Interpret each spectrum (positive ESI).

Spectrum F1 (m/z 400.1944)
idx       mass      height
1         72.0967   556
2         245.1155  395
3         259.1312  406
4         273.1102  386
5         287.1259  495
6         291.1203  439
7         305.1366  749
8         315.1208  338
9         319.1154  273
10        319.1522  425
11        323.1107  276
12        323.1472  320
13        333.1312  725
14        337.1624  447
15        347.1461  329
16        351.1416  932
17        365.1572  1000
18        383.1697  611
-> The ion is C19H30NO8+. tR 380 s.
Peak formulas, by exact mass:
- 365.1572: C19H25O7+ (H2O + NH3 lost)
- 351.1416: C18H23O7+ (CH7NO lost)
- 347.1461: C19H23O6+ (2 H2O + NH3 lost)
- 337.1624: C18H25O6+ (CH5NO2 lost)
- 333.1312: C18H21O6+ (CH9NO2 lost)
- 323.1472: C17H23O6+ (C2H7NO2 lost)
- 323.1107: C16H19O7+ (C3H11NO lost)
- 319.1522: C18H23O5+ (CH7NO3 lost)
- 319.1154: C17H19O6+ (C2H11NO2 lost)
- 315.1208: C18H19O5+ (CH11NO3 lost)
- 305.1366: C17H21O5+ (C2H9NO3 lost)
- 291.1203: C16H19O5+
- 287.1259: C17H19O4+
- 273.1102: C16H17O4+
- 259.1312: C16H19O3+

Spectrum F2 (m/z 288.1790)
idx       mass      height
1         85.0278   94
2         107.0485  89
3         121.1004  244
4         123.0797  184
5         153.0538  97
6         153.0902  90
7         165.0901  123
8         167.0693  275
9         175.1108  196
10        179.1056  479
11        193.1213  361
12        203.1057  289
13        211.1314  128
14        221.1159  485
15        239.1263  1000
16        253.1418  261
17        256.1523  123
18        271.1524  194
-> The ion is C14H26NO5+. tR 380 s.
Peak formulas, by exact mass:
- 271.1524: C14H23O5+ (NH3 lost)
- 256.1523: C13H22NO4+ (CH4O lost)
- 253.1418: C14H21O4+ (H2O + NH3 lost)
- 239.1263: C13H19O4+ (CH7NO lost)
- 221.1159: C13H17O3+ (CH9NO2 lost)
- 211.1314: C12H19O3+ (C2H7NO2 lost)
- 203.1057: C13H15O2+ (CH11NO3 lost)
- 193.1213: C12H17O2+ (C2H9NO3 lost)
- 179.1056: C11H15O2+
- 175.1108: C12H15O+
- 153.0902: C9H13O2+
- 153.0538: C8H9O3+
- 123.0797: C8H11O+
- 121.1004: C9H13+
- 107.0485: C7H7O+
- 85.0278: C4H5O2+

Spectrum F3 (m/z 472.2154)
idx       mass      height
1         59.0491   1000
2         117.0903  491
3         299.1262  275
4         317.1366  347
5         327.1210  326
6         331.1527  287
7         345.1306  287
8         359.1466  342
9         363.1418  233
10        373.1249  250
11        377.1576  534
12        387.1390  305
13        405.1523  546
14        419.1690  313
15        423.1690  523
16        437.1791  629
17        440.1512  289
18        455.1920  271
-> C22H34NO10+; most likely C22H30O10 as [M+NH4]+. No structure assigned. tR 379 s.
Peak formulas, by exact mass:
- 437.1791: C22H29O9+ (H2O + NH3 lost)
- 405.1523: C21H25O8+ (CH9NO2 lost)
- 377.1576: C20H25O7+ (C2H9NO3 lost)
- 373.1249: C20H21O7+ (C2H13NO3 lost)
- 363.1418: C19H23O7+
- 359.1466: C20H23O6+
- 345.1306: C19H21O6+
- 331.1527: C19H23O5+
- 327.1210: C19H19O5+
- 117.0903: C6H13O2+
- 59.0491: C3H7O+

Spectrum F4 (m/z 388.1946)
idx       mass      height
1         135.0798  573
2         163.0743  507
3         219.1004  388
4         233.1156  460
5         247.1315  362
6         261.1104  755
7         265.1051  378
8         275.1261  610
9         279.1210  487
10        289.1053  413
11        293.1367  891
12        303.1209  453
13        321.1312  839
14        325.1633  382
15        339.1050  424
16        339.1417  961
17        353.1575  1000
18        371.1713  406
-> C18H30NO8+; most likely C18H26O8 as [M+NH4]+. No structure assigned. tR 378 s.
Peak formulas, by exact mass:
- 353.1575: C18H25O7+ (H2O + NH3 lost)
- 339.1417: C17H23O7+ (CH7NO lost)
- 325.1633: C17H25O6+ (CH5NO2 lost)
- 321.1312: C17H21O6+ (CH9NO2 lost)
- 303.1209: C17H19O5+ (CH11NO3 lost)
- 293.1367: C16H21O5+ (C2H9NO3 lost)
- 289.1053: C16H17O5+ (C2H13NO3 lost)
- 279.1210: C15H19O5+
- 275.1261: C16H19O4+
- 261.1104: C15H17O4+
- 247.1315: C15H19O3+
- 163.0743: C10H11O2+
- 135.0798: C9H11O+

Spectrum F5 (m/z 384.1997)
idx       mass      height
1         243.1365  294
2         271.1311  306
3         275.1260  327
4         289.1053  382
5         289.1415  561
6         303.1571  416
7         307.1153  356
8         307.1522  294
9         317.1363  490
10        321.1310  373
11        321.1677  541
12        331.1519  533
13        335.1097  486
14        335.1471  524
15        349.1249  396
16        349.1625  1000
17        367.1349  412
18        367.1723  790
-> C19H30NO7+; most likely C19H26O7 as [M+NH4]+. No structure assigned. tR 379 s.
Peak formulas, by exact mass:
- 367.1723: C19H27O7+ (NH3 lost)
- 349.1625: C19H25O6+ (H2O + NH3 lost)
- 335.1471: C18H23O6+ (CH7NO lost)
- 331.1519: C19H23O5+ (2 H2O + NH3 lost)
- 321.1677: C18H25O5+ (CH5NO2 lost)
- 321.1310: C17H21O6+ (C2H9NO lost)
- 317.1363: C18H21O5+ (CH9NO2 lost)
- 307.1522: C17H23O5+ (C2H7NO2 lost)
- 307.1153: C16H19O6+ (C3H11NO lost)
- 303.1571: C18H23O4+ (CH7NO3 lost)
- 289.1415: C17H21O4+ (C2H9NO3 lost)
- 289.1053: C16H17O5+ (C3H13NO2 lost)
- 275.1260: C16H19O4+
- 271.1311: C17H19O3+
- 243.1365: C16H19O2+

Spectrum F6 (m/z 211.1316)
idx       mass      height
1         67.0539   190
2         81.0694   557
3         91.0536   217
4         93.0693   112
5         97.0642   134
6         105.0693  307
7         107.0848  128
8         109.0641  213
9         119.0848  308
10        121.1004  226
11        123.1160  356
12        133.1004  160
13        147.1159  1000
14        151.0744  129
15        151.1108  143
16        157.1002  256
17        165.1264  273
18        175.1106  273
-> The ion is C12H19O3+. tR 381 s.
Peak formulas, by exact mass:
- 175.1106: C12H15O+ (2 H2O lost)
- 165.1264: C11H17O+ (CH2O2 lost)
- 157.1002: C12H13+ (3 H2O lost)
- 151.1108: C10H15O+ (C2H4O2 lost)
- 151.0744: C9H11O2+ (C3H8O lost)
- 147.1159: C11H15+ (CH2O2 + H2O lost)
- 133.1004: C10H13+ (C2H6O3 lost)
- 123.1160: C9H15+ (C3H4O3 lost)
- 121.1004: C9H13+ (C3H6O3 lost)
- 119.0848: C9H11+ (C3H8O3 lost)
- 109.0641: C7H9O+
- 107.0848: C8H11+
- 105.0693: C8H9+
- 97.0642: C6H9O+
- 93.0693: C7H9+
- 91.0536: C7H7+
- 81.0694: C6H9+
- 67.0539: C5H7+

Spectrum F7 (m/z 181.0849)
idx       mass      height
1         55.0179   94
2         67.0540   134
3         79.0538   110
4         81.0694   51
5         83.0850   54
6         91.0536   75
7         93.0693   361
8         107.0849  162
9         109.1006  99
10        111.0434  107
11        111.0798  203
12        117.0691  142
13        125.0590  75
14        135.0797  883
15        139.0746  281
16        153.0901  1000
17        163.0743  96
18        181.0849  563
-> The ion is C10H13O3+. tR 380 s.
Peak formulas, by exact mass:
- 181.0849: C10H13O3+ precursor
- 163.0743: C10H11O2+ (H2O lost)
- 153.0901: C9H13O2+ (CO lost)
- 139.0746: C8H11O2+ (C2H2O lost)
- 135.0797: C9H11O+ (CH2O2 lost)
- 125.0590: C7H9O2+ (C3H4O lost)
- 117.0691: C9H9+ (CH2O2 + H2O lost)
- 111.0798: C7H11O+ (C3H2O2 lost)
- 111.0434: C6H7O2+ (C4H6O lost)
- 109.1006: C8H13+ (C2O3 lost)
- 107.0849: C8H11+ (C2H2O3 lost)
- 93.0693: C7H9+ (C3H4O3 lost)
- 91.0536: C7H7+ (C3H6O3 lost)
- 83.0850: C6H11+ (C4H2O3 lost)
- 81.0694: C6H9+
- 79.0538: C6H7+
- 67.0540: C5H7+
- 55.0179: C3H3O+

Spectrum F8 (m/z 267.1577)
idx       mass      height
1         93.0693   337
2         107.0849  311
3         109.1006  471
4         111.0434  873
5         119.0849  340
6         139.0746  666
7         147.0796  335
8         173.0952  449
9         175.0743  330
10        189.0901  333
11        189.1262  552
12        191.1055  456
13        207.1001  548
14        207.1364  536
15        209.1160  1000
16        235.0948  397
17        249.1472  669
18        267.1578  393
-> The ion is C15H23O4+. tR 378 s.
Peak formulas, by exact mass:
- 267.1578: C15H23O4+ precursor
- 249.1472: C15H21O3+ (H2O lost)
- 209.1160: C12H17O3+ (C3H6O lost)
- 207.1364: C13H19O2+ (C2H4O2 lost)
- 207.1001: C12H15O3+ (C3H8O lost)
- 191.1055: C12H15O2+ (C3H8O2 lost)
- 189.1262: C13H17O+ (C2H6O3 lost)
- 189.0901: C12H13O2+ (C3H10O2 lost)
- 173.0952: C12H13O+ (C3H10O3 lost)
- 147.0796: C10H11O+
- 139.0746: C8H11O2+
- 119.0849: C9H11+
- 111.0434: C6H7O2+
- 109.1006: C8H13+
- 107.0849: C8H11+
- 93.0693: C7H9+

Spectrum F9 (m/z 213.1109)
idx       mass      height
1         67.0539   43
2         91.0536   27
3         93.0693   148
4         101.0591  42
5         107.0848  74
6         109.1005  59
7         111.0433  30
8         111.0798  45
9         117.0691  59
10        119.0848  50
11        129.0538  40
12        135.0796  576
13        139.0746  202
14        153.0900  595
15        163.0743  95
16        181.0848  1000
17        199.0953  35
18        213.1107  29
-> Level 3: related to the [M+H]+ ion of 2,6-Dimethoxy-4-methylphenol, COc1cc(C)cc(OC)c1O, with +C2H4O (+44.0262 Da). That gives C11H16O4 ([M+H]+). Treat the relationship as a lead only. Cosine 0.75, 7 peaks. tR 380 s.
Peak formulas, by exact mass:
- 213.1107: C11H17O4+ precursor
- 181.0848: C10H13O3+ (CH4O lost)
- 153.0900: C9H13O2+ (C2H4O2 lost)
- 139.0746: C8H11O2+ (C3H6O2 lost)
- 135.0796: C9H11O+ (C2H6O3 lost)
- 111.0798: C7H11O+
- 91.0536: C7H7+
- 67.0539: C5H7+

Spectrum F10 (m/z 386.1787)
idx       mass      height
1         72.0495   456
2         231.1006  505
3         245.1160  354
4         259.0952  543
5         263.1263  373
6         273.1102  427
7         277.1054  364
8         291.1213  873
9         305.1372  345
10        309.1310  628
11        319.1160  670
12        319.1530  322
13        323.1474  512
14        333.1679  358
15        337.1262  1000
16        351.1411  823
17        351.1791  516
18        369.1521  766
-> C18H28NO8+; most likely C18H24O8 as [M+NH4]+. No structure assigned. tR 379 s.
Peak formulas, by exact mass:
- 369.1521: C18H25O8+ (NH3 lost)
- 351.1411: C18H23O7+ (H2O + NH3 lost)
- 337.1262: C17H21O7+ (CH7NO lost)
- 323.1474: C17H23O6+ (CH5NO2 lost)
- 319.1160: C17H19O6+ (CH9NO2 lost)
- 309.1310: C16H21O6+ (C2H7NO2 lost)
- 305.1372: C17H21O5+ (CH7NO3 lost)
- 291.1213: C16H19O5+ (C2H9NO3 lost)
- 277.1054: C15H17O5+
- 273.1102: C16H17O4+
- 263.1263: C15H19O4+
- 259.0952: C15H15O4+
- 245.1160: C15H17O3+

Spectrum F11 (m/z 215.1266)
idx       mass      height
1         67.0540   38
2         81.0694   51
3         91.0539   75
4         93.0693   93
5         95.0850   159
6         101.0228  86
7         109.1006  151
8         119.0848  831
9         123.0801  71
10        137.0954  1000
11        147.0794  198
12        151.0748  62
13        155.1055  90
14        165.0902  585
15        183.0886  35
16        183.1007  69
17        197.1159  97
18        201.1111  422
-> C11H19O4+; most likely C11H18O4 as [M+H]+. No structure assigned. tR 381 s.
Structure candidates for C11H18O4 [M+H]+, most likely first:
- 8% 3-cyclohexyl-4-methoxy-4-oxobutanoic acid, COC(=O)C(CC(=O)O)C1CCCCC1
- 4% 2-(cyclohexylmethyl)-3-methoxy-3-oxopropanoic acid, COC(=O)C(CC1CCCCC1)C(=O)O
- 88% not listed
Peak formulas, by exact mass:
- 201.1111: C10H17O4+ (CH2 lost)
- 197.1159: C11H17O3+ (H2O lost)
- 183.1007: C10H15O3+ (CH4O lost)
- 165.0902: C10H13O2+ (CH6O2 lost)
- 155.1055: C9H15O2+ (C2H4O2 lost)
- 151.0748: C9H11O2+ (C2H8O2 lost)
- 147.0794: C10H11O+ (CH8O3 lost)
- 137.0954: C9H13O+ (C2H6O3 lost)
- 123.0801: C8H11O+ (C3H8O3 lost)
- 119.0848: C9H11+ (C2H8O4 lost)
- 109.1006: C8H13+
- 101.0228: C4H5O3+
- 95.0850: C7H11+
- 93.0693: C7H9+
- 91.0539: C7H7+
- 81.0694: C6H9+

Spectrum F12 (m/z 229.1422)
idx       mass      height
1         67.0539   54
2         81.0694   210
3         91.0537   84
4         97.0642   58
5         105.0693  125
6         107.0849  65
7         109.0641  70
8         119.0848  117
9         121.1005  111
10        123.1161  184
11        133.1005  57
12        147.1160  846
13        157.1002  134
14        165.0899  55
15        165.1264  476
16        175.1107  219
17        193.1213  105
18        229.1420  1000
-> C12H20O4, [M+H]+: FA 12:2;O2 or an isomer (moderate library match). Belongs to fatty acid. tR 381 s.
Peak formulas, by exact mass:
- 229.1420: C12H21O4+ precursor
- 193.1213: C12H17O2+ (2 H2O lost)
- 175.1107: C12H15O+ (3 H2O lost)
- 165.1264: C11H17O+ (CH2O2 + H2O lost)
- 157.1002: C12H13+ (H8O4 lost)
- 147.1160: C11H15+ (CH6O4 lost)
- 133.1005: C10H13+ (C2H8O4 lost)
- 123.1161: C9H15+
- 121.1005: C9H13+
- 119.0848: C9H11+
- 109.0641: C7H9O+
- 107.0849: C8H11+
- 105.0693: C8H9+
- 97.0642: C6H9O+
- 91.0537: C7H7+
- 81.0694: C6H9+
- 67.0539: C5H7+

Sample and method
Source given for the study: environmental samples
Method: laboratory 30
Material: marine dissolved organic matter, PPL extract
Extract: PPL solid-phase extraction
Study: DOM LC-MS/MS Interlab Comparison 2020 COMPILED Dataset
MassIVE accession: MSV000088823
